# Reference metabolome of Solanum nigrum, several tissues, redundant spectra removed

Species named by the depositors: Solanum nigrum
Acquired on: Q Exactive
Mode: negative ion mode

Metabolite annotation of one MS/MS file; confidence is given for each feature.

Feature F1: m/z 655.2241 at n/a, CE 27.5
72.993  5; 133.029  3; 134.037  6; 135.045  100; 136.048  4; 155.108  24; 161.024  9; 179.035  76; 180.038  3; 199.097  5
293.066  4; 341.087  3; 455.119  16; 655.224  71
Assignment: Likely formula C30H40O16 ([M-H]-, ion C30H39O16-).
Peaks:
- 72.993 C2HO3-
- 135.045 C8H7O2-
- 155.108 C9H15O2-
- 161.024 C9H5O3-
- 179.035 C9H7O4-
- 199.097 C10H15O4-
- 655.224 C30H39O16- (precursor)

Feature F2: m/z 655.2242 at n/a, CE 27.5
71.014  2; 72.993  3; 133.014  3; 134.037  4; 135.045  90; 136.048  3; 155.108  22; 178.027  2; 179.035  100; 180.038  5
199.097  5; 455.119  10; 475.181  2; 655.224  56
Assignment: Likely formula C30H40O16 ([M-H]-, ion C30H39O16-).
Peaks:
- 135.045 C8H7O2-
- 155.108 C9H15O2-
- 179.035 C9H7O4-
- 199.097 C10H15O4-
- 655.224 C30H39O16- (precursor)

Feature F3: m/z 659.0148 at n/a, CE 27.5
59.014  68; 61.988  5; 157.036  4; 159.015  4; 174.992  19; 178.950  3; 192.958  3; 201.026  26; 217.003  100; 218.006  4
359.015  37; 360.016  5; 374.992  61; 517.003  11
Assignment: No annotation.

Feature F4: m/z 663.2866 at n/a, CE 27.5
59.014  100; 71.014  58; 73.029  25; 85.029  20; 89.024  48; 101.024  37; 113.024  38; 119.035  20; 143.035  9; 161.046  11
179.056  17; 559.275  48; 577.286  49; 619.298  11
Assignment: Likely formula C30H48O16 ([M-H]-, ion C30H47O16-).
Peaks:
- 59.014 C2H3O2-
- 71.014 C3H3O2-
- 73.029 C3H5O2-
- 85.029 C4H5O2-
- 89.024 C3H5O3-
- 101.024 C4H5O3-
- 113.024 C5H5O3-
- 119.035 C4H7O4-
- 143.035 C6H7O4-
- 161.046 C6H9O5-
- 179.056 C6H11O6-
- 619.298 C29H47O14- (loss of CO2)

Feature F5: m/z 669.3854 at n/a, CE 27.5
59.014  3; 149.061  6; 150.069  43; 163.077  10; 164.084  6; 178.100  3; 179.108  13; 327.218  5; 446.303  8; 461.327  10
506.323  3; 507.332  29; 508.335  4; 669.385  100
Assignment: Likely formula C35H58O12 ([M-H]-, ion C35H57O12-).
Peaks:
- 59.014 C2H3O2-
- 149.061 C9H9O2-
- 150.069 C9H10O2-•
- 163.077 C10H11O2-
- 164.084 C10H12O2-•
- 179.108 C11H15O2-
- 327.218 C18H31O5-
- 461.327 C28H45O5-
- 669.385 C35H57O12- (precursor)

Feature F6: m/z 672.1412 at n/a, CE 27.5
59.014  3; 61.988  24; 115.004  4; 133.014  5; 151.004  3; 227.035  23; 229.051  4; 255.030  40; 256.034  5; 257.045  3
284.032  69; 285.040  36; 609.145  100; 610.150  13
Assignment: Unknown.

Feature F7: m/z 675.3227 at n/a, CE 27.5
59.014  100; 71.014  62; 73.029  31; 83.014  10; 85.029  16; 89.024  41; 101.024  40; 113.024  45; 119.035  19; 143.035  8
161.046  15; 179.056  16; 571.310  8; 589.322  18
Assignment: The ion is C32H51O15-.
Peaks:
- 59.014 C2H3O2-
- 71.014 C3H3O2-
- 73.029 C3H5O2-
- 83.014 C4H3O2-
- 85.029 C4H5O2-
- 89.024 C3H5O3-
- 101.024 C4H5O3-
- 113.024 C5H5O3-
- 119.035 C4H7O4-
- 143.035 C6H7O4-
- 161.046 C6H9O5-
- 179.056 C6H11O6-

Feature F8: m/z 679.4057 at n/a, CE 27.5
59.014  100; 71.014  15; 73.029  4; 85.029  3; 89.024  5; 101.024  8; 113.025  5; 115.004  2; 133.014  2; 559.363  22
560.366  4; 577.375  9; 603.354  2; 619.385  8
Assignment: The ion is C37H59O11-.
Peaks:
- 59.014 C2H3O2-
- 71.014 C3H3O2-
- 73.029 C3H5O2-
- 89.024 C3H5O3-
- 101.024 C4H5O3-
- 113.025 C5H5O3-
- 577.375 C33H53O8- (loss of C4H6O3)

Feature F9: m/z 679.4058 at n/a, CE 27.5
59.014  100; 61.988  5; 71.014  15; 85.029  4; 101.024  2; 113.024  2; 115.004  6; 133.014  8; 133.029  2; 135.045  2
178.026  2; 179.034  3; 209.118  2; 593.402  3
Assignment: The ion is C37H59O11-.
Peaks:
- 59.014 C2H3O2-
- 71.014 C3H3O2-
- 115.004 C4H3O4-
- 133.014 C4H5O5-

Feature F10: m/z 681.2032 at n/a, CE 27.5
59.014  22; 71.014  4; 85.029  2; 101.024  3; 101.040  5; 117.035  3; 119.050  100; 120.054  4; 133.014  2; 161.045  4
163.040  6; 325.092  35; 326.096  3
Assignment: The ion is C31H37O17-.
Peaks:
- 59.014 C2H3O2-
- 71.014 C3H3O2-
- 101.040 C8H5-
- 119.050 C8H7O-
- 161.045 C6H9O5-
- 163.040 C9H7O3-

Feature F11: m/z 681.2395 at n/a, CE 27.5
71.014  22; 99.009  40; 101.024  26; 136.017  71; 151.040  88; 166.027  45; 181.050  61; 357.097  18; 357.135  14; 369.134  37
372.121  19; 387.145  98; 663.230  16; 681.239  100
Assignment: Likely formula C32H42O16 ([M-H]-, ion C32H41O16-). Class: Lignan glycosides.
Structure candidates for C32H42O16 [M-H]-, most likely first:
- COc1cc(C2OCC3C(c4cc(OC)c(OC5OC(CO)C(O)C(O)C5OC5OCC(O)(CO)C5O)c(OC)c4)OCC23)ccc1O (in silico) 13%
- COc1cc(C2OCC3C(c4cc(OC)c(O)c(OC)c4)OCC23)ccc1OC1OC(CO)C(O)C(O)C1OC1OCC(O)(CO)C1O (in silico) 7%
- something else 80%
Peaks:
- 71.014 C3H3O2-
- 99.009 C4H3O3-
- 101.024 C4H5O3-
- 136.017 C7H4O3-•
- 151.040 C8H7O3-
- 166.027 C8H6O4-•
- 181.050 C9H9O4-
- 357.135 C20H21O6-
- 387.145 C21H23O7-
- 663.230 C32H39O15- (loss of H2O)
- 681.239 C32H41O16- (precursor)

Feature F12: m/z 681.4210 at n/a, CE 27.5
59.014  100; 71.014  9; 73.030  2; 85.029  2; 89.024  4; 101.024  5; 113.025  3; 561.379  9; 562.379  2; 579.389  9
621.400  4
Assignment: The ion is C37H61O11-. Class: Steroids and steroid derivatives.
Peaks:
- 59.014 C2H3O2-
- 71.014 C3H3O2-
- 101.024 C4H5O3-

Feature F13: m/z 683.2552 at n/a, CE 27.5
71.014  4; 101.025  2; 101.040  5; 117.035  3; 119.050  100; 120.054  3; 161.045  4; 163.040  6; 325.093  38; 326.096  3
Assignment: The ion is C32H43O16-.
Peaks:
- 101.040 C8H5-
- 119.050 C8H7O-
- 163.040 C9H7O3-

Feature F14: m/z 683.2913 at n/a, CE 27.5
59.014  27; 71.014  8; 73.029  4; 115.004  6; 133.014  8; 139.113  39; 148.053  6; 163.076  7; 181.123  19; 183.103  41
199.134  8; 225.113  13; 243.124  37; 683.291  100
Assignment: C33H38F3N8O5- fits the precursor and fragments; [M-H]- of C33H39F3N8O5. Structure not assigned.
Peaks:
- 59.014 C2H3O2-
- 71.014 C3H3O2-
- 73.029 C3H5O2-
- 115.004 C4H3O4-
- 133.014 C4H5O5-
- 139.113 C9H15O-
- 181.123 C11H17O2-
- 199.134 C11H19O3-
- 225.113 C12H17O4-
- 683.291 C33H38F3N8O5- (precursor)

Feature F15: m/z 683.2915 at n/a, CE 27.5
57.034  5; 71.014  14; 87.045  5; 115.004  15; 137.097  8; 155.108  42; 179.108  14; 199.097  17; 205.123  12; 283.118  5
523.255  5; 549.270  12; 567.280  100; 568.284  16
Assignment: C33H38F3N8O5- fits the precursor and fragments; [M-H]- of C33H39F3N8O5. Structure not assigned.
Peaks:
- 57.034 C3H5O-
- 71.014 C3H3O2-
- 87.045 C4H7O2-
- 115.004 C4H3O4-
- 137.097 C9H13O-

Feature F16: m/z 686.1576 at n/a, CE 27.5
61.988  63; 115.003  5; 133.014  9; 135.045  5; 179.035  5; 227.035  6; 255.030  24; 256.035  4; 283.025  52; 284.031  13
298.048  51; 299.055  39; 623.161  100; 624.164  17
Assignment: Not annotated.

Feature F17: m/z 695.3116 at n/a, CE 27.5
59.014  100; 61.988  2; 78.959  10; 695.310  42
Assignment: No confident match or formula.

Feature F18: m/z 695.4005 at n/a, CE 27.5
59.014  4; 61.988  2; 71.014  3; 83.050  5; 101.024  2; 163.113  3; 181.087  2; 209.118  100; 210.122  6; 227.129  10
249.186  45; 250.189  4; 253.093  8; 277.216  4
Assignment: Unassigned.

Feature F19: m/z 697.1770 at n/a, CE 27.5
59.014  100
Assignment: Unassigned.

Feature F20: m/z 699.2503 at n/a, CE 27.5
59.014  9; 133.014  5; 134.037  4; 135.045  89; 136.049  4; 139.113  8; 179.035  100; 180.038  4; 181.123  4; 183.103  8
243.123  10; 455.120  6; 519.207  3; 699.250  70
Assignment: Likely formula C32H44O17 ([M-H]-, ion C32H43O17-).
Peaks:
- 59.014 C2H3O2-
- 133.014 C4H5O5-
- 135.045 C8H7O2-
- 139.113 C9H15O-
- 179.035 C9H7O4-
- 181.123 C11H17O2-
- 183.103 C10H15O3-
- 455.120 C20H23O12-
- 699.250 C32H43O17- (precursor)

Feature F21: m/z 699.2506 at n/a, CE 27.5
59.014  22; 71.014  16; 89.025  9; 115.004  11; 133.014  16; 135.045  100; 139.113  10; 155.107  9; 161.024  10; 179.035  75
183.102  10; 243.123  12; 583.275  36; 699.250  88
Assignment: Likely formula C32H44O17 ([M-H]-, ion C32H43O17-).
Peaks:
- 59.014 C2H3O2-
- 71.014 C3H3O2-
- 89.025 C3H5O3-
- 115.004 C4H3O4-
- 133.014 C4H5O5-
- 135.045 C8H7O2-
- 139.113 C9H15O-
- 155.107 C9H15O2-
- 161.024 C9H5O3-
- 179.035 C9H7O4-
- 183.102 C10H15O3-
- 699.250 C32H43O17- (precursor)

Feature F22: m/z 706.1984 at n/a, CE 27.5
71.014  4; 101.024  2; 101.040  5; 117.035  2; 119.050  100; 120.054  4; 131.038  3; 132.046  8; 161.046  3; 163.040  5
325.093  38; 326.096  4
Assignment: Unknown.

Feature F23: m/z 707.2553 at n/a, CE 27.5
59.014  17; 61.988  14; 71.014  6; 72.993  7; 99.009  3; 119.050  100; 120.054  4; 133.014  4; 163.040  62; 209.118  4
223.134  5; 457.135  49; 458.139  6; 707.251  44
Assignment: The ion is C34H43O16-.
Peaks:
- 59.014 C2H3O2-
- 71.014 C3H3O2-
- 72.993 C2HO3-
- 119.050 C8H7O-
- 163.040 C9H7O3-
- 209.118 C12H17O3-
- 223.134 C13H19O3-
- 707.251 C34H43O16- (precursor)

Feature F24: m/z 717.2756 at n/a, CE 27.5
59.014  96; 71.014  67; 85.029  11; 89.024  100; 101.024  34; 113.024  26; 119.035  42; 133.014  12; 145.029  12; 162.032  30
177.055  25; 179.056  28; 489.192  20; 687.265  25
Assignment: Likely formula C36H46O15 ([M-H]-, ion C36H45O15-).
Peaks:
- 59.014 C2H3O2-
- 71.014 C3H3O2-
- 85.029 C4H5O2-
- 89.024 C3H5O3-
- 101.024 C4H5O3-
- 113.024 C5H5O3-
- 119.035 C4H7O4-
- 133.014 C4H5O5-
- 145.029 C9H5O2-
- 162.032 C9H6O3-•
- 177.055 C10H9O3-
- 179.056 C6H11O6-
- 489.192 C29H29O7-

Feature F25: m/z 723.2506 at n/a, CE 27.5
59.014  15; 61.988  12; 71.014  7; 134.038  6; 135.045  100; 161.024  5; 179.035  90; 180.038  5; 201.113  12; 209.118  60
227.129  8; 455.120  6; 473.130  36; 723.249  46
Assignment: The ion is C34H43O17-.
Peaks:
- 59.014 C2H3O2-
- 71.014 C3H3O2-
- 135.045 C8H7O2-
- 161.024 C9H5O3-
- 179.035 C9H7O4-
- 201.113 C10H17O4-
- 209.118 C12H17O3-
- 227.129 C12H19O4-
- 455.120 C20H23O12-
- 723.249 C34H43O17- (precursor)

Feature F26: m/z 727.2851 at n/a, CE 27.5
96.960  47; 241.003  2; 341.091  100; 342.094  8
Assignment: No annotation.

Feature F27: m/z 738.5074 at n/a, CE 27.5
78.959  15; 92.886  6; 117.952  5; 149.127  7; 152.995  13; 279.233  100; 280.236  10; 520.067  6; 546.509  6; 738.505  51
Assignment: Unknown.

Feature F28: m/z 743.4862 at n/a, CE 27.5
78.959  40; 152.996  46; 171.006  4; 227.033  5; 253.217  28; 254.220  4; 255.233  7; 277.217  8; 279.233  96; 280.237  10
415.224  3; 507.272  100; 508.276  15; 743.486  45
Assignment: Head-group and chain ions give phosphatidylglycerol (or its isomer BMP): PG 16:1_18:2, C40H73O10P, [M-H]-. Double-bond positions are not determined.
Peaks:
- 78.959 O3P-
- 152.996 C3H6O5P-
- 171.006 C3H8O6P-
- 227.033 C6H12O7P-
- 253.217 C16H29O2-
- 255.233 C16H31O2-
- 277.217 C18H29O2-
- 743.486 C40H72O10P- (precursor)

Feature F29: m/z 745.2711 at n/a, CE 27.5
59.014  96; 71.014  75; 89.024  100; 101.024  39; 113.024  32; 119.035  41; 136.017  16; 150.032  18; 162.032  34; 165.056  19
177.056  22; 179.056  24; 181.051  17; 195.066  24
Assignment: Likely formula C37H46O16 ([M-H]-, ion C37H45O16-).
Peaks:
- 59.014 C2H3O2-
- 71.014 C3H3O2-
- 89.024 C3H5O3-
- 101.024 C4H5O3-
- 113.024 C5H5O3-
- 119.035 C4H7O4-
- 136.017 C7H4O3-•
- 150.032 C8H6O3-•
- 162.032 C9H6O3-•
- 165.056 C9H9O3-
- 177.056 C10H9O3-
- 179.056 C6H11O6-
- 181.051 C9H9O4-
- 195.066 C10H11O4-

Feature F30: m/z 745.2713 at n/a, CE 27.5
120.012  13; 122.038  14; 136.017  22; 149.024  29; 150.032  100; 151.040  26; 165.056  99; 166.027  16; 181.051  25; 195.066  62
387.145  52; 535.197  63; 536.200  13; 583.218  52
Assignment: Likely formula C37H46O16 ([M-H]-, ion C37H45O16-). Class: Lignan glycosides.
Peaks:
- 122.038 C7H6O2-•
- 136.017 C7H4O3-•
- 149.024 C8H5O3-
- 150.032 C8H6O3-•
- 151.040 C8H7O3-
- 165.056 C9H9O3-
- 166.027 C8H6O4-•
- 181.051 C9H9O4-
- 195.066 C10H11O4-
- 387.145 C21H23O7-
- 535.197 C30H31O9-

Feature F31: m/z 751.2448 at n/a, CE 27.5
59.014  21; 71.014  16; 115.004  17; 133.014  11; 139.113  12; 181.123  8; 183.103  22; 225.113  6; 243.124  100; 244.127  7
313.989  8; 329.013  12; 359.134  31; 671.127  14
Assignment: Formula only (level 4): C38H34F2N8O7, [M-H]-.
Peaks:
- 59.014 C2H3O2-
- 71.014 C3H3O2-
- 115.004 C4H3O4-
- 133.014 C4H5O5-
- 139.113 C9H15O-

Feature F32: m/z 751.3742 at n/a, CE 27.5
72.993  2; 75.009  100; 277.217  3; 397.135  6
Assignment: Unassigned.

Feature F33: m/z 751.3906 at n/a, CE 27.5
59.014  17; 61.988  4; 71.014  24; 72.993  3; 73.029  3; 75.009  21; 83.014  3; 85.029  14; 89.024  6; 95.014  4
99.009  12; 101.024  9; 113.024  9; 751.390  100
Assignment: The ion is C39H59O14-. Class: Steroids and steroid derivatives.
Peaks:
- 59.014 C2H3O2-
- 71.014 C3H3O2-
- 72.993 C2HO3-
- 73.029 C3H5O2-
- 75.009 C2H3O3-
- 83.014 C4H3O2-
- 85.029 C4H5O2-
- 89.024 C3H5O3-
- 95.014 C5H3O2-
- 99.009 C4H3O3-
- 101.024 C4H5O3-
- 113.024 C5H5O3-
- 751.390 C39H59O14- (precursor)
